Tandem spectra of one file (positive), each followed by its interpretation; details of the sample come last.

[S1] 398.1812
strong (>30%): 317.1398 335.1505 345.1342 [C19H21O6+ loss of 2 H2O + NH3] 345.1715 363.1453 [C19H23O7+ loss of H2O + NH3] 363.1827 381.1559 [C19H25O8+ loss of NH3]
medium (5-30%): 229.1227 [C15H17O2+ loss of C4H11NO6] 243.1386 [C16H19O2+ loss of C3H9NO6] 257.1184 [C16H17O3+ loss of C3H11NO5] 271.1340 [C17H19O3+ loss of C2H9NO5] 273.1498 [C17H21O3+ loss of C2H7NO5] 275.1290 [C16H19O4+ loss of C3H9NO4] 285.1135 [C17H17O4+ loss of C2H11NO4] 289.1447 [C17H21O4+ loss of C2H7NO4] 299.1292 299.1654 303.1242 317.1761 327.1609 349.1299 381.1937
What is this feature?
Ion C19H28NO8+, likely [M+NH4]+ of C19H24O8; structure open. Retention time: 336 s.

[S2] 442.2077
strong (>30%): 301.1441 [C18H21O4+ loss of C3H11NO5] 315.1597 [C19H23O4+ loss of C2H9NO5] 329.1393 [C19H21O5+ loss of C2H11NO4] 343.1548 [C20H23O5+ loss of CH9NO4] 347.1498 [C19H23O6+ loss of C2H9NO3] 361.1277 [C19H21O7+ loss of C2H11NO2] 361.1656 [C20H25O6+ loss of CH7NO3] 371.1494 [C21H23O6+ loss of H9NO3] 379.1387 [C19H23O8+ loss of C2H9NO] 379.1765 [C20H27O7+ loss of CH5NO2] 389.1602 [C21H25O7+ loss of 2 H2O + NH3] 407.1320 407.1712 [C21H27O8+ loss of H2O + NH3] 425.1906
medium (5-30%): 269.1178 283.1335 [C18H19O3+ loss of C3H13NO6] 287.1284 311.1284 [C19H19O4+ loss of C2H13NO5] 325.1441 [C20H21O4+ loss of CH11NO5] 365.1607 [C19H25O7+ loss of C2H7NO2] 424.2279 425.1405
Annotation?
Ion C21H32NO9+, likely [M+NH4]+ of C21H28O9; structure open. Retention time: 337 s.

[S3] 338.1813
strong (>30%): 129.0183 [C5H5O4+] 185.0811 [C9H13O4+ loss of C5H15NO4]
medium (5-30%): 147.0289 [C5H7O5+ loss of C9H21NO3] 203.0915 [C9H15O5+ loss of C5H13NO3]
weak (<5%): 111.0078 157.0134 249.0972 321.1338
What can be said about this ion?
Ion C14H28NO8+, likely [M+NH4]+ of C14H24O8; structure open. Retention time: 337 s.

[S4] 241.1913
strong (>30%): 116.1071 [C6H14NO+ loss of C7H11NO]
medium (5-30%): 81.0701 [C6H9+ loss of C7H16N2O2] 98.0965 [C6H12N+ loss of C7H13NO2] 241.1913 [precursor]
weak (<5%): 223.1809
Annotation?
The ion is C13H25N2O2+. Class: Organooxygen compounds. Retention time: 337 s.

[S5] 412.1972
strong (>30%): 116.1072 117.1106 241.1915 242.1948 377.1605 [C20H25O7+ loss of H2O + NH3]
medium (5-30%): 81.0701 [C6H9+] 98.0966 171.1495 243.1385 [C16H19O2+ loss of C4H11NO6] 271.1336 [C17H19O3+ loss of C3H11NO5] 285.1491 [C18H21O3+ loss of C2H9NO5] 303.1598 [C18H23O4+ loss of C2H7NO4] 313.1440 [C19H21O4+ loss of CH9NO4] 317.1391 [C18H21O5+ loss of C2H9NO3] 331.1548 [C19H23O5+ loss of CH7NO3] 341.1387 [C20H21O5+ loss of H9NO3] 349.1281 [C18H21O7+ loss of C2H9NO] 349.1654 [C19H25O6+ loss of CH5NO2] 359.1496 [C20H23O6+ loss of 2 H2O + NH3] 377.1219 395.1326 395.1711 [C20H27O8+ loss of NH3]
Annotation?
The ion is C20H30NO8+. Retention time: 338 s.

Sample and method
Source given for the study: environmental samples
Instrument: Q Exactive
Study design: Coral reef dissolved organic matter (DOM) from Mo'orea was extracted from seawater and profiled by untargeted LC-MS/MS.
Setting: coral reef, Mo'orea
Method: Q Exactive LC-MS/MS, PPL extract
Material: seawater DOM (PPL extract)
Title: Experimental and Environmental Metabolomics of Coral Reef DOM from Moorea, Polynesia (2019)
